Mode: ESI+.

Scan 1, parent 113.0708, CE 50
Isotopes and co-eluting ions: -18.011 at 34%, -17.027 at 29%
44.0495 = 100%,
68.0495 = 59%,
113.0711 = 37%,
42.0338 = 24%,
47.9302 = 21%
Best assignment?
Composition C5H9N2O+; not identified further. Estimated probability 0.98. Eluted at 18.5 min.
Fragment ions: 42.0338: C2H4N+ loss of C3H5NO | 44.0495: C2H6N+ loss of C3H3NO | 68.0495: C4H6N+ loss of CH3NO | 113.0711: precursor

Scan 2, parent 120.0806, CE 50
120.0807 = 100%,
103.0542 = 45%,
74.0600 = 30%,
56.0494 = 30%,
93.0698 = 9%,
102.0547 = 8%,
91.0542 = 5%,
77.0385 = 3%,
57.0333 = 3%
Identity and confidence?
Composition C8H10N+; not identified further. May be an in-source fragment. Estimated probability 1.00. Eluted at 18.5 min.
Fragment ions: 56.0494: C3H6N+ loss of C5H4 | 77.0385: C6H5+ loss of C2H5N | 91.0542: C7H7+ loss of CH3N | 93.0698: C7H9+ loss of HCN | 103.0542: C8H7+ loss of NH3 | 120.0807: precursor

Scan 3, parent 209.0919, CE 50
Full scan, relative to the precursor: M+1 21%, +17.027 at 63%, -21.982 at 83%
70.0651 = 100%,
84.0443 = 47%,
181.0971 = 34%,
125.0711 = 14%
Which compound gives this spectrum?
Composition C10H13N2O3+; not identified further. Estimated probability 1.00. Eluted at 18.5 min.
Ranked candidates: 1,7-diazatricyclo[7.3.0.03,7]dodecane-2,6,8-trione, O=C1C2CCC(=O)N2C(=O)C2CCCN12 as [M+H]+, p=0.21 | Cyclo(Pro-Glu), O=C(O)CCC1NC(=O)C2CCCN2C1=O as [M+H-H2O]+, p=0.10 | PyroGlu-Pro, O=C1CCC(C(=O)N2CCCC2C(=O)O)N1 as [M+H-H2O]+, p=0.06 | none of these, p=0.63
Fragment ions: 70.0651: C4H8N+ | 84.0443: C4H6NO+ | 125.0711: C6H9N2O+ loss of C4H4O2 | 181.0971: C9H13N2O2+ loss of CO

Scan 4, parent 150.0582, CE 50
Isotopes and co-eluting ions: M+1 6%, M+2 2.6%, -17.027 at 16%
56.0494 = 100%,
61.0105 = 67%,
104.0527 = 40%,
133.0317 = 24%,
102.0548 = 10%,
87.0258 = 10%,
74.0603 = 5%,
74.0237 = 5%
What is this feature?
Level 2: Methionine | C5H11NO2S | [M+H]+ | CSCCC(N)C(=O)O. Eluted at 18.5 min.
Fragment ions: 56.0494: C3H6N+ loss of C2H6O2S | 61.0105: C2H5S+ loss of C3H7NO2 | 74.0237: C2H4NO2+ loss of C3H8S | 74.0603: C3H8NO+ loss of C2H4OS | 87.0258: C4H7S+ loss of CH5NO2 | 102.0548: C4H8NO2+ loss of CH4S | 104.0527: C4H10NS+ loss of CH2O2 | 133.0317: C5H9O2S+ loss of NH3

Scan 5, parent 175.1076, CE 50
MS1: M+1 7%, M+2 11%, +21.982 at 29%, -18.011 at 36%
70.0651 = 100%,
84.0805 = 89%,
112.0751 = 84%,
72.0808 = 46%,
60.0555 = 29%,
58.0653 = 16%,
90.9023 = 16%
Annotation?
Composition C7H15N2O3+; not identified further. Estimated probability 0.99. Eluted at 18.5 min.
Ranked candidates for C7H14N2O3 [M+H]+: N-epsilon-Formyl-L-lysine, NC(CCCCNC=O)C(=O)O, p=0.20 | none of these, p=0.80
Fragment ions: 58.0653: C3H8N+ | 70.0651: C4H8N+ | 72.0808: C4H10N+ | 84.0805: C5H10N+ loss of C2H5NO3 | 112.0751: C6H10NO+ loss of CH5NO2

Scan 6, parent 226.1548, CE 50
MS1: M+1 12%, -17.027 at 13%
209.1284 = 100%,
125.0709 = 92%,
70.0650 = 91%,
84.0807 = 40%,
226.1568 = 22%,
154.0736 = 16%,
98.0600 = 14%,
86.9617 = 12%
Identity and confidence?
Ion C11H20N3O2+, likely [M+H]+ of C11H19N3O2; structure open. Likely class: Carboxylic acids and derivatives. Estimated probability 0.82. Eluted at 18.5 min.
Ranked candidates for C11H19N3O2 [M+H]+: NCCCCC1NC(=O)C2CCCN2C1=O, p=0.30 | none of these, p=0.70
Fragment ions: 70.0650: C4H8N+ | 84.0807: C5H10N+ | 98.0600: C5H8NO+ | 125.0709: C6H9N2O+ | 154.0736: C7H10N2O2+• | 209.1284: C11H17N2O2+ loss of NH3 | 226.1568: precursor

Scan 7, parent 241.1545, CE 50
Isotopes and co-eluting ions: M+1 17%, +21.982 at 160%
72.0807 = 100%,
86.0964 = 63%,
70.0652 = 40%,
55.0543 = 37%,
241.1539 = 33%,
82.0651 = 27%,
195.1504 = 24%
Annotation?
Composition C12H21N2O3+; not identified further. Estimated probability 1.00. Eluted at 18.5 min.
Fragment ions: 55.0543: C4H7+ | 70.0652: C4H8N+ | 72.0807: C4H10N+ | 82.0651: C5H8N+ | 86.0964: C5H12N+ | 241.1539: precursor

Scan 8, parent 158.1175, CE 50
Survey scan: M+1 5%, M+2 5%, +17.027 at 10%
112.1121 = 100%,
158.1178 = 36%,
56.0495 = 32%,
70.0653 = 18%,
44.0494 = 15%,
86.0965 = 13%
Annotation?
Ion C8H16NO2+, likely [M+H]+ of C8H15NO2; structure open. Estimated probability 0.86. Eluted at 18.5 min.
Ranked candidates for C8H15NO2 [M+H]+: 2-(ethenylamino)-4-methylpentanoic acid, C=CNC(CC(C)C)C(=O)O, p=0.19 | 2-methyl-4-(2-methylpropyl)-1,3-oxazolidin-5-one, CC(C)CC1NC(C)OC1=O, p=0.09 | 2-(pentylideneamino)propanoic acid, CCCCC=NC(C)C(=O)O, p=0.06 | C=CNC(C(=O)O)C(C)CC (in silico), p=0.05 | none of these, p=0.61
Fragment ions: 44.0494: C2H6N+ | 56.0495: C3H6N+ | 70.0653: C4H8N+ loss of C4H8O2 | 86.0965: C5H12N+ loss of C3H4O2 | 112.1121: C7H14N+ loss of CH2O2 | 158.1178: precursor

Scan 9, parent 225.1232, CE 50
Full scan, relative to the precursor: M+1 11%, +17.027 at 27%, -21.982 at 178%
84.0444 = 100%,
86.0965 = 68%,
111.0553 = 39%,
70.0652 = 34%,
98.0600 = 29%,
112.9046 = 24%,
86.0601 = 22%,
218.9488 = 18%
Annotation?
Composition C11H17N2O3+; not identified further. Estimated probability 1.00. Eluted at 18.5 min.
Ranked candidates: CC(C)CC1NC(=O)C2CC(=O)CN2C1=O as [M+H]+ (in silico), p=0.04 | CC(C)CC1NC(=O)C(CCC(=O)O)NC1=O as [M+H-H2O]+, p=0.03 | Pyroglutamylleucine, CC(C)CC(NC(=O)C1CCC(=O)N1)C(=O)O as [M+H-H2O]+, p=0.03 | none of these, p=0.90
Fragment ions: 70.0652: C4H8N+ | 84.0444: C4H6NO+ | 86.0601: C4H8NO+ | 86.0965: C5H12N+ | 98.0600: C5H8NO+ | 111.0553: C5H7N2O+

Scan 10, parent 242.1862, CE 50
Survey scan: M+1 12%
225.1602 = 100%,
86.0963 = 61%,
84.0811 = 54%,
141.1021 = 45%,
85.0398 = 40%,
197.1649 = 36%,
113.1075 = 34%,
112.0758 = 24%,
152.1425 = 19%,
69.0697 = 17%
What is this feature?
Composition C12H24N3O2+; not identified further. Estimated probability 0.98. Eluted at 18.5 min.
Fragment ions: 69.0697: C5H9+ | 84.0811: C5H10N+ | 85.0398: C3H5N2O+ | 86.0963: C5H12N+ | 112.0758: C6H10NO+ | 113.1075: C6H13N2+ | 141.1021: C7H13N2O+ | 152.1425: C10H18N+ loss of C2H6N2O2 | 197.1649: C11H21N2O+ loss of CH3NO | 225.1602: C12H21N2O2+ loss of NH3

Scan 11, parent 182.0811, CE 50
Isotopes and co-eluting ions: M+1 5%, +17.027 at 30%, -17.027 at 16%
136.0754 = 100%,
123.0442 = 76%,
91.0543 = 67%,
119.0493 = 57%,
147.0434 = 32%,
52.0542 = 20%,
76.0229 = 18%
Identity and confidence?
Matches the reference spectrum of Tyrosine. Formula C9H11NO3, ion [M+H]+, structure NC(Cc1ccc(O)cc1)C(=O)O. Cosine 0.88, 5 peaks. Eluted at 18.5 min.
Fragment ions: 91.0543: C7H7+ benzyl/tropylium | 119.0493: C8H7O+ loss of CH5NO2 | 123.0442: C7H7O2+ loss of C2H5NO | 136.0754: C8H10NO+ tyrosine immonium | 147.0434: C9H7O2+ loss of H2O + NH3

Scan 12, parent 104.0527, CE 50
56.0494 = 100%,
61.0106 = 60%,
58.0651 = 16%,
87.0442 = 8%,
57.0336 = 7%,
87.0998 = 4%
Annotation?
Composition C4H10NS+; not identified further. May be an in-source fragment. Estimated probability 1.00. Eluted at 18.5 min.
Fragment ions: 56.0494: C3H6N+ loss of CH4S | 58.0651: C3H8N+ loss of CH2S | 61.0106: C2H5S+ loss of C2H5N

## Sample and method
Sample origin: Escherichia coli
MS platform: Thermo Orbitrap Exploris 240
Material: culture supernatant
Strain: clinical isolate
Time: 2 h
Dose: 4x MIC
Project: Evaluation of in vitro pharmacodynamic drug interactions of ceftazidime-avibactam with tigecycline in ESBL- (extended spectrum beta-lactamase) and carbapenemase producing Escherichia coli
